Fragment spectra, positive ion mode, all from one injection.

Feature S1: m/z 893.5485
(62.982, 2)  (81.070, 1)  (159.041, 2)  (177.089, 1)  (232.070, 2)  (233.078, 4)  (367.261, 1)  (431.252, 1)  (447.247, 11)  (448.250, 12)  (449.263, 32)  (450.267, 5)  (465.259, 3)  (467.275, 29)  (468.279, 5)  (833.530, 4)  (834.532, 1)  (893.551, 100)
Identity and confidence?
Unassigned. Retention 6.3 min.

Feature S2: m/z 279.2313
(67.054, 72)(C5H7+)  (69.070, 10)(C5H9+)  (81.070, 98)(C6H9+)  (83.085, 10)(C6H11+)  (93.070, 12)(C7H9+)  (95.085, 100)(C7H11+)  (107.085, 12)(C8H11+)  (109.101, 51)(C8H13+)  (121.101, 12)(C9H13+)  (123.117, 30)(C9H15+)  (135.117, 12)(C10H15+)  (137.132, 15)(C10H17+)  (149.132, 8)(C11H17+)  (159.116, 8)  (173.132, 9)  (219.065, 9)  (224.128, 17)  (279.232, 39)(C18H31O2+ (precursor))
What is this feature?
Ion formula C18H31O2+; adduct and structure open. Class: Fatty Acyls. Confidence 1.00. Retention 6.4 min.

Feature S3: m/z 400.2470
(81.070, 12)(C6H9+)  (84.044, 13)(C4H6NO+)  (93.070, 9)(C7H9+)  (95.085, 9)(C7H11+)  (105.070, 20)(C8H9+)  (107.085, 20)(C8H11+)  (119.085, 9)(C9H11+)  (145.101, 30)(C11H13+)  (152.034, 8)(C7H6NO3+)  (159.116, 14)(C12H15+)  (178.086, 16)(C10H12NO2+)  (188.055, 11)  (196.096, 41)(C10H14NO3+)  (201.163, 100)(C15H21+)  (202.167, 10)  (229.195, 8)  (382.236, 23)(C24H32NO3+ (H2O lost))  (400.247, 40)(C24H34NO4+ (precursor))
Annotation?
[M+H]+, C24H33NO4, CC=CC=CC1C=CC2CC(C)CCC2C1(C)C(O)=C1C(=O)C(C(C)O)N=C1O, Altersetin [level 2] Alternative with the same formula: CC=CC=CC1C=CC2CC(C)CCC2C1(C)C(=O)c1c(O)[nH]c(C(C)O)c1O. Compound class: Pyrrolines. Retention 6.6 min.

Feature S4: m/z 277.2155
(67.054, 22)(C5H7+)  (81.070, 30)(C6H9+)  (93.070, 33)(C7H9+)  (95.085, 23)(C7H11+)  (107.085, 35)(C8H11+)  (109.101, 18)(C8H13+)  (119.085, 19)(C9H11+)  (121.101, 31)(C9H13+)  (123.117, 17)(C9H15+)  (133.101, 16)(C10H13+)  (135.117, 23)(C10H15+)  (147.116, 21)(C11H15+)  (161.132, 19)(C12H17+)  (163.148, 50)(C12H19+)  (217.194, 31)(C16H25+ (C2H4O2 lost))  (241.194, 19)(C18H25+ (2 H2O lost))  (259.205, 21)(C18H27O+ (H2O lost))  (277.215, 100)(C18H29O2+ (precursor))
What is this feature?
Ion formula C18H29O2+; adduct and structure open. Confidence 1.00. Retention 6.2 min.

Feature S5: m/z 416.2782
(86.096, 10)(C5H12N+)  (97.065, 7)(C6H9O+)  (119.085, 12)(C9H11+)  (156.102, 20)(C8H14NO2+)  (161.132, 8)(C12H17+)  (182.117, 100)(C10H16NO2+)  (187.148, 18)(C14H19+)  (199.148, 15)(C15H19+)  (200.091, 26)(C9H14NO4+)  (210.148, 21)(C12H20NO2+)  (217.158, 55)(C15H21O+)  (225.163, 17)(C17H21+)  (243.174, 16)(C17H23O+)  (370.273, 19)(C24H36NO2+ (CH2O2 lost))  (380.258, 46)(C25H34NO2+ (2 H2O lost))  (381.261, 7)  (398.268, 47)(C25H36NO3+ (H2O lost))  (399.272, 8)
What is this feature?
Ion formula C25H38NO4+; adduct and structure open. Confidence 1.00. Retention 6.5 min.

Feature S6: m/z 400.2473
(81.070, 16)(C6H9+)  (84.044, 14)(C4H6NO+)  (93.070, 9)(C7H9+)  (95.085, 11)(C7H11+)  (105.070, 24)(C8H9+)  (107.085, 21)(C8H11+)  (109.101, 10)(C8H13+)  (119.085, 9)(C9H11+)  (145.101, 33)(C11H13+)  (152.034, 10)(C7H6NO3+)  (159.116, 14)(C12H15+)  (178.086, 19)(C10H12NO2+)  (188.055, 14)  (196.096, 42)(C10H14NO3+)  (201.163, 100)(C15H21+)  (202.167, 10)  (382.236, 20)(C24H32NO3+ (H2O lost))  (400.247, 38)(C24H34NO4+ (precursor))
Identity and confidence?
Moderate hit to Altersetin, CC=CC=CC1C=CC2CC(C)CCC2C1(C)C(O)=C1C(=O)C(C(C)O)N=C1O; C24H33NO4 as [M+H]+. The formula is firmer than the structure. Could also be CC=CC=CC1C=CC2CC(C)CCC2C1(C)C(=O)c1c(O)[nH]c(C(C)O)c1O. Compound class: Pyrrolines. Retention 6.4 min.

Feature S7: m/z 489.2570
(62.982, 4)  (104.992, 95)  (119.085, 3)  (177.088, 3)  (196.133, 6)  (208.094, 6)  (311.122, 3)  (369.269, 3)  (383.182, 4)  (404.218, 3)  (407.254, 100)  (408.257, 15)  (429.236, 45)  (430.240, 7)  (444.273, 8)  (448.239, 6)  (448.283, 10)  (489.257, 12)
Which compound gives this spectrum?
No annotation. Retention 6.3 min.

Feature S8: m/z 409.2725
(95.085, 3)  (107.085, 3)  (135.116, 4)  (147.080, 2)  (157.101, 3)  (171.116, 3)  (185.132, 9)(C14H17+)  (211.148, 2)  (213.127, 11)(C15H17O+)  (255.174, 4)  (307.204, 3)  (321.257, 23)(C24H33+ (C3H4O3 lost))  (322.260, 3)  (349.251, 100)(C25H33O+ (C2H4O2 lost))  (350.255, 17)  (367.262, 3)  (409.272, 14)(C27H37O3+ (precursor))
Best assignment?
Ion formula C27H37O3+; adduct and structure open. Confidence 0.96. Retention 6.3 min.

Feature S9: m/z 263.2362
(67.054, 36)(C5H7+)  (81.070, 70)(C6H9+)  (93.070, 19)(C7H9+)  (95.085, 79)(C7H11+)  (107.085, 18)(C8H11+)  (109.101, 56)(C8H13+)  (119.085, 12)(C9H11+)  (121.101, 22)(C9H13+)  (123.117, 26)(C9H15+)  (124.039, 13)  (133.101, 15)(C10H13+)  (135.116, 19)(C10H15+)  (147.117, 18)(C11H15+)  (149.132, 28)(C11H17+)  (161.132, 13)(C12H17+)  (163.148, 13)(C12H19+)  (245.226, 38)(C18H29+ (H2O lost))  (263.236, 100)(C18H31O+ (precursor))
Best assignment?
Ion formula C18H31O+; adduct and structure open. Class: Fatty Acyls. Confidence 1.00. Retention 6.5 min.

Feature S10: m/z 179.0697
(56.965, 22)  (57.034, 9)(C3H5O+)  (58.065, 19)  (91.054, 15)(C7H7+ (C3H4O3 lost))  (95.049, 52)(C6H7O+ (C4H4O2 lost))  (105.070, 38)(C8H9+ (C2H2O3 lost))  (107.049, 12)(C7H7O+ (C3H4O2 lost))  (119.049, 54)(C8H7O+ (C2H4O2 lost))  (120.044, 45)  (121.065, 12)(C8H9O+ (C2H2O2 lost))  (133.064, 46)(C9H9O+ (CH2O2 lost))  (135.044, 21)(C8H7O2+ (C2H4O lost))  (137.059, 20)(C8H9O2+ (C2H2O lost))  (138.055, 16)  (138.091, 10)  (151.075, 14)(C9H11O2+ (CO lost))  (161.059, 65)(C10H9O2+ (H2O lost))  (179.070, 100)(C10H11O3+ (precursor))
Identity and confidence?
Likely formula C10H10O3 ([M+H]+, ion C10H11O3+). Confidence 0.88. Retention 6.4 min.

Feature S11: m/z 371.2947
(81.070, 64)(C6H9+)  (93.070, 42)(C7H9+)  (95.085, 68)(C7H11+)  (105.070, 28)(C8H9+)  (107.085, 59)(C8H11+)  (109.101, 48)(C8H13+)  (119.085, 33)(C9H11+)  (121.101, 49)(C9H13+)  (123.116, 35)(C9H15+)  (133.101, 35)(C10H13+)  (135.116, 49)(C10H15+)  (147.116, 35)(C11H15+)  (149.132, 30)(C11H17+)  (159.116, 36)(C12H15+)  (161.132, 34)(C12H17+)  (163.148, 43)(C12H19+)  (353.283, 77)(C25H37O+ (H2O lost))  (371.294, 100)(C25H39O2+ (precursor))
Annotation?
Level 3: related to the [M+H-H2O]+ ion of terpestacin, CC1=CCC2(C)C(=O)C(O)=C(C(C)CO)C2CC=C(C)C(O)CCC(C)=CCC1, with +H2 -O (-13.9793 Da). That gives C25H39O2+. Reads as a carbonyl reduced to CH2. The link is tentative. Retention 6.6 min.

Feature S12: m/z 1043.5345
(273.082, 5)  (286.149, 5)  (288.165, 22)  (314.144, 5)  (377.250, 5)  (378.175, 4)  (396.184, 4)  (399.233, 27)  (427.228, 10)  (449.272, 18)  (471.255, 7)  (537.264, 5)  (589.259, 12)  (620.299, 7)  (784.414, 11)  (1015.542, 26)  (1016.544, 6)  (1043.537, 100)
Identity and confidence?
Not annotated. Retention 6.4 min.

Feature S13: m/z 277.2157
(67.054, 21)(C5H7+)  (81.070, 32)(C6H9+)  (93.070, 29)(C7H9+)  (95.085, 30)(C7H11+)  (107.085, 39)(C8H11+)  (109.101, 21)(C8H13+)  (119.085, 20)(C9H11+)  (121.101, 26)(C9H13+)  (140.034, 42)  (145.101, 25)(C11H13+)  (159.116, 20)(C12H15+)  (161.132, 29)(C12H17+)  (163.148, 100)(C12H19+)  (217.194, 33)(C16H25+ (C2H4O2 lost))  (231.064, 32)  (235.168, 54)(C15H23O2+ (C3H6 lost))  (259.060, 30)  (277.215, 43)(C18H29O2+ (precursor))
Annotation?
Ion formula C18H29O2+; adduct and structure open. May be an in-source fragment. Confidence 1.00. Retention 6.5 min.

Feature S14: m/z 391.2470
(57.070, 12)(C4H9+)  (71.085, 17)(C5H11+)  (81.070, 23)(C6H9+)  (95.049, 10)(C6H7O+)  (95.085, 25)(C7H11+)  (107.085, 15)(C8H11+)  (109.101, 19)(C8H13+)  (119.085, 10)(C9H11+)  (121.101, 16)(C9H13+)  (123.044, 25)(C7H7O2+)  (135.117, 15)(C10H15+)  (149.023, 100)(C8H5O3+)  (161.132, 8)(C12H17+)  (167.033, 13)(C8H7O4+)  (191.179, 12)(C14H23+)  (251.200, 18)(C16H27O2+)  (373.236, 16)(C23H33O4+ (H2O lost))  (391.247, 40)(C23H35O5+ (precursor))
Which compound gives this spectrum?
Ion formula C23H35O5+; adduct and structure open. Class: Prenol lipids. Confidence 1.00. Retention 6.6 min.

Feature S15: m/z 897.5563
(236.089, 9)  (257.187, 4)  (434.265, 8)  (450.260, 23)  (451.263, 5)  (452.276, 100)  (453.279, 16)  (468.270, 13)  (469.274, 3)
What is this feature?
Unassigned. Retention 6.5 min.

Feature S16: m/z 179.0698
(56.965, 24)  (57.070, 10)  (58.065, 11)  (91.054, 13)(C7H7+ (C3H4O3 lost))  (95.049, 45)(C6H7O+ (C4H4O2 lost))  (97.991, 10)  (105.070, 34)(C8H9+ (C2H2O3 lost))  (107.049, 11)(C7H7O+ (C3H4O2 lost))  (119.049, 41)(C8H7O+ (C2H4O2 lost))  (120.044, 38)  (121.064, 9)(C8H9O+ (C2H2O2 lost))  (133.064, 42)(C9H9O+ (CH2O2 lost))  (135.044, 18)(C8H7O2+ (C2H4O lost))  (137.059, 19)(C8H9O2+ (C2H2O lost))  (138.055, 15)  (151.075, 11)(C9H11O2+ (CO lost))  (161.059, 59)(C10H9O2+ (H2O lost))  (179.070, 100)(C10H11O3+ (precursor))
Best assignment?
Likely formula C10H10O3 ([M+H]+, ion C10H11O3+). Confidence 0.89. Retention 6.6 min.

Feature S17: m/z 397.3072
(69.070, 24)(C5H9+)  (81.070, 13)(C6H9+)  (109.101, 16)(C8H13+)  (119.085, 10)(C9H11+)  (121.101, 11)(C9H13+)  (133.101, 10)(C10H13+)  (145.101, 13)(C11H13+)  (147.116, 27)(C11H15+)  (157.101, 16)(C12H13+)  (159.116, 15)(C12H15+)  (161.132, 12)(C12H17+)  (187.148, 10)(C14H19+)  (200.091, 20)  (253.195, 100)(C19H25+)  (254.198, 11)  (283.241, 9)(C21H31+)  (379.298, 9)(C27H39O+ (H2O lost))  (397.309, 43)(C27H41O2+ (precursor))
Identity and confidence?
Ion formula C27H41O2+; adduct and structure open. Confidence 1.00. Retention 6.3 min.

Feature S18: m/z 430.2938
(105.070, 5)(C8H9+)  (119.085, 5)(C9H11+)  (161.132, 11)(C12H17+)  (163.148, 7)(C12H19+)  (170.117, 31)(C9H16NO2+)  (182.117, 16)(C10H16NO2+)  (196.096, 7)(C10H14NO3+)  (196.133, 5)(C11H18NO2+)  (214.107, 100)(C10H16NO4+)  (215.110, 8)  (316.226, 7)(C20H30NO2+)  (340.226, 11)(C22H30NO2+ (C4H10O2 lost))  (358.236, 10)(C22H32NO3+ (C4H8O lost))  (388.283, 5)(C24H38NO3+ (C2H2O lost))  (394.273, 12)(C26H36NO2+ (2 H2O lost))  (412.283, 69)(C26H38NO3+ (H2O lost))  (413.287, 11)  (430.295, 10)(C26H40NO4+ (precursor))
What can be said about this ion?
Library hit: CCC(C)c1c(O)c(C(=O)C2C3C(C)CC(C)CC3C=CC2C2(C)OC2C)c(O)n1C; C26H39NO4; [M+H]+. Retention 6.6 min.

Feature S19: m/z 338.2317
(81.070, 31)(C6H9+)  (95.085, 44)(C7H11+)  (105.070, 34)(C8H9+)  (107.085, 30)(C8H11+)  (109.101, 40)(C8H13+)  (119.085, 40)(C9H11+)  (121.101, 30)(C9H13+)  (147.116, 27)(C11H15+)  (161.132, 100)(C12H17+)  (163.148, 33)(C12H19+)  (187.148, 27)(C14H19+)  (189.127, 35)(C13H17O+)  (215.179, 40)(C16H23+)  (243.174, 37)(C17H23O+ (C2H9NO3 lost))  (261.184, 46)(C17H25O2+ (C2H7NO2 lost))  (303.194, 38)(C19H27O3+ (H2O + NH3 lost))  (321.205, 31)(C19H29O4+ (NH3 lost))  (321.257, 29)
Identity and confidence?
Likely formula C19H28O4 ([M+NH4]+, ion C19H32NO4+). Confidence 0.96. Retention 6.3 min.

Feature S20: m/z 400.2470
(79.054, 9)(C6H7+)  (81.070, 12)(C6H9+)  (84.044, 15)(C4H6NO+)  (93.070, 10)(C7H9+)  (95.085, 10)(C7H11+)  (105.070, 23)(C8H9+)  (107.085, 19)(C8H11+)  (119.085, 9)(C9H11+)  (145.101, 30)(C11H13+)  (159.116, 14)(C12H15+)  (178.086, 18)(C10H12NO2+)  (188.055, 12)  (196.096, 40)(C10H14NO3+)  (201.163, 100)(C15H21+)  (202.167, 9)  (229.194, 9)  (382.236, 21)(C24H32NO3+ (H2O lost))  (400.247, 40)(C24H34NO4+ (precursor))
Best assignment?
C24H33NO4, [M+H]+: Altersetin or an isomer (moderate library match). OC(C)C1N=C(O)C(=C(O)C2(C)C(C=CC=CC)C=CC3CC(C)CCC32)C1=O Ambiguous: CC=CC=CC1C=CC2CC(C)CCC2C1(C)C(=O)c1c(O)[nH]c(C(C)O)c1O fits too. Class: Organoheterocyclic compounds > Pyrrolines. Retention 6.2 min.

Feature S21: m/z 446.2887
(73.065, 7)(C4H9O+)  (91.054, 10)(C7H7+)  (105.070, 27)(C8H9+)  (119.085, 15)(C9H11+)  (126.091, 11)(C7H12NO+)  (138.018, 7)(C6H4NO3+)  (161.132, 100)(C12H17+)  (162.135, 7)  (168.101, 58)(C9H14NO2+)  (189.127, 17)(C13H17O+)  (194.081, 22)(C10H12NO3+)  (196.096, 10)(C10H14NO3+)  (212.091, 23)(C10H14NO4+)  (214.107, 14)(C10H16NO4+)  (261.184, 31)(C17H25O2+)  (410.268, 14)(C26H36NO3+ (2 H2O lost))  (428.278, 36)(C26H38NO4+ (H2O lost))  (429.282, 6)
Which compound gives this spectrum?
Ion formula C26H40NO5+; adduct and structure open. Confidence 0.98. Retention 6.4 min.

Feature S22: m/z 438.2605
(69.070, 1)(C5H9+)  (81.070, 1)(C6H9+)  (95.085, 1)(C7H11+)  (107.085, 1)(C8H11+)  (109.101, 1)(C8H13+)  (121.101, 1)(C9H13+)  (123.117, 1)(C9H15+)  (161.107, 1)  (222.073, 9)(C9H13NNaO4+)  (223.077, 1)  (236.089, 1)(C10H15NNaO4+)  (257.187, 3)(C16H26NaO+)  (303.119, 1)  (366.203, 1)(C21H29NNaO3+ (C4H8O lost))  (394.191, 1)  (420.250, 5)(C25H35NNaO3+ (H2O lost))  (421.255, 1)  (438.260, 100)(C25H37NNaO4+ (precursor))
Best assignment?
Likely formula C25H37NO4 ([M+Na]+, ion C25H37NNaO4+). Confidence 0.99. Retention 6.3 min.
Structure candidates for C25H37NO4 [M+Na]+, most likely first: CC=C(C)C1C=CC2CC(C)CC(C)C2C1C(O)=C1C(=O)NC(CC(C)(C)O)C1=O (0.34) | CC1CC(C)C2C(C=CC(C3(C)OC3C)C2C(=O)C2=C(O)C(C(C)C)N(C)C2=O)C1 (0.12) | something else (0.54)

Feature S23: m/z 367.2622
(81.070, 8)(C6H9+)  (93.070, 6)(C7H9+)  (95.085, 12)(C7H11+)  (107.085, 10)(C8H11+)  (109.101, 8)(C8H13+)  (119.085, 7)(C9H11+)  (121.101, 6)(C9H13+)  (135.116, 9)(C10H15+)  (149.132, 6)(C11H17+)  (159.116, 5)(C12H15+)  (163.148, 6)(C12H19+)  (185.132, 7)(C14H17+)  (213.127, 20)(C15H17O+)  (231.137, 7)(C15H19O2+)  (339.267, 6)(C24H35O+ (CO lost))  (349.251, 38)(C25H33O+ (H2O lost))  (350.254, 6)  (367.262, 100)(C25H35O2+ (precursor))
Which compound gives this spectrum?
Ion formula C25H35O2+; adduct and structure open. Class: Prenol lipids. Confidence 1.00. Retention 6.5 min.

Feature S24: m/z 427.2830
(81.070, 16)(C6H9+)  (95.085, 23)(C7H11+)  (107.085, 17)(C8H11+)  (109.101, 13)(C8H13+)  (119.085, 13)(C9H11+)  (121.101, 12)(C9H13+)  (135.116, 17)(C10H15+)  (161.132, 17)(C12H17+)  (185.132, 12)(C14H17+)  (213.127, 27)(C15H17O+)  (214.107, 27)  (321.256, 13)(C24H33+)  (349.251, 82)(C25H33O+ (C2H6O3 lost))  (350.255, 16)  (367.262, 100)(C25H35O2+ (C2H4O2 lost))  (368.265, 17)  (385.273, 11)(C25H37O3+ (C2H2O lost))  (427.282, 16)(C27H39O4+ (precursor))
Annotation?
Ion formula C27H39O4+; adduct and structure open. Confidence 0.99. Retention 6.6 min.

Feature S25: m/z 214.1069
(57.070, 11)(C4H9+)  (81.070, 3)  (85.065, 8)(C5H9O+)  (86.096, 7)(C5H12N+)  (95.085, 4)  (140.034, 4)  (143.085, 5)  (145.101, 7)  (154.086, 3)  (157.101, 6)  (159.116, 5)  (171.116, 5)  (172.096, 100)(C8H14NO3+ (C2H2O lost))  (173.100, 5)  (173.132, 6)  (185.132, 9)  (196.096, 6)(C10H14NO3+ (H2O lost))  (214.107, 40)(C10H16NO4+ (precursor))
Best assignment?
Ion formula C10H16NO4+; adduct and structure open. Confidence 1.00. Retention 6.2 min.

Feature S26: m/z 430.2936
(161.132, 12)(C12H17+)  (163.148, 8)(C12H19+)  (170.117, 30)(C9H16NO2+)  (182.117, 8)(C10H16NO2+)  (196.096, 7)(C10H14NO3+)  (196.133, 5)(C11H18NO2+)  (214.107, 100)(C10H16NO4+)  (215.110, 5)  (261.184, 5)(C17H25O2+)  (316.226, 8)(C20H30NO2+)  (340.226, 12)(C22H30NO2+ (C4H10O2 lost))  (355.213, 5)  (358.237, 12)(C22H32NO3+ (C4H8O lost))  (388.284, 6)(C24H38NO3+ (C2H2O lost))  (394.273, 10)(C26H36NO2+ (2 H2O lost))  (412.283, 86)(C26H38NO3+ (H2O lost))  (413.287, 12)  (430.294, 11)(C26H40NO4+ (precursor))
What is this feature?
[M+H]+ of C26H39NO4; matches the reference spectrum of CCC(C)c1c(O)c(C(=O)C2C3C(C)CC(C)CC3C=CC2C2(C)OC2C)c(O)n1C. Retention 6.4 min.

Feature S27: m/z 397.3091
(69.070, 19)(C5H9+)  (81.070, 12)(C6H9+)  (95.085, 9)(C7H11+)  (109.101, 14)(C8H13+)  (121.101, 9)(C9H13+)  (133.101, 9)(C10H13+)  (145.101, 15)(C11H13+)  (147.116, 24)(C11H15+)  (157.101, 13)(C12H13+)  (159.116, 13)(C12H15+)  (161.132, 12)(C12H17+)  (171.116, 9)(C13H15+)  (200.091, 14)  (253.194, 100)(C19H25+)  (254.198, 11)  (283.241, 9)(C21H31+)  (379.300, 10)  (397.310, 47)(C27H41O2+ (precursor))
Best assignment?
Ion formula C27H41O2+; adduct and structure open. Confidence 1.00. Retention 6.6 min.

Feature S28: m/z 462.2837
(105.070, 31)(C8H9+)  (119.085, 28)(C9H11+)  (159.116, 56)(C12H15+)  (161.132, 100)(C12H17+)  (168.102, 64)(C9H14NO2+)  (170.117, 34)(C9H16NO2+)  (182.117, 29)(C10H16NO2+)  (186.112, 31)(C9H16NO3+)  (187.111, 36)(C13H15O+)  (212.091, 52)(C10H14NO4+)  (213.163, 30)(C16H21+)  (214.107, 95)(C10H16NO4+)  (231.174, 35)(C16H23O+)  (241.158, 29)(C17H21O+)  (261.184, 31)(C17H25O2+)  (428.278, 45)  (444.272, 33)(C26H38NO5+ (H2O lost))  (462.284, 28)(C26H40NO6+ (precursor))
Identity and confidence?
Ion formula C26H40NO6+; adduct and structure open. Confidence 1.00. Retention 6.6 min.

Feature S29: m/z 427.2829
(81.070, 11)(C6H9+)  (95.085, 16)(C7H11+)  (107.085, 13)(C8H11+)  (109.101, 10)(C8H13+)  (119.085, 9)(C9H11+)  (121.101, 9)(C9H13+)  (135.117, 15)(C10H15+)  (163.148, 9)(C12H19+)  (185.132, 13)(C14H17+)  (201.163, 9)(C15H21+)  (213.127, 27)(C15H17O+)  (231.137, 9)(C15H19O2+)  (321.256, 15)(C24H33+)  (349.252, 87)(C25H33O+ (C2H6O3 lost))  (350.255, 15)  (367.262, 100)(C25H35O2+ (C2H4O2 lost))  (368.265, 18)  (385.273, 11)(C25H37O3+ (C2H2O lost))
Identity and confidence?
Ion formula C27H39O4+; adduct and structure open. Confidence 0.99. Retention 6.4 min.

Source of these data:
Organism or sample type: Alternaria
MS platform: Q Exactive
Time: 3 weeks
Material: fungal culture extract
Method: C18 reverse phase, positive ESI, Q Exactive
Extract: ethyl acetate
Project: Chemical and Genetic Fungal Diversity
Repository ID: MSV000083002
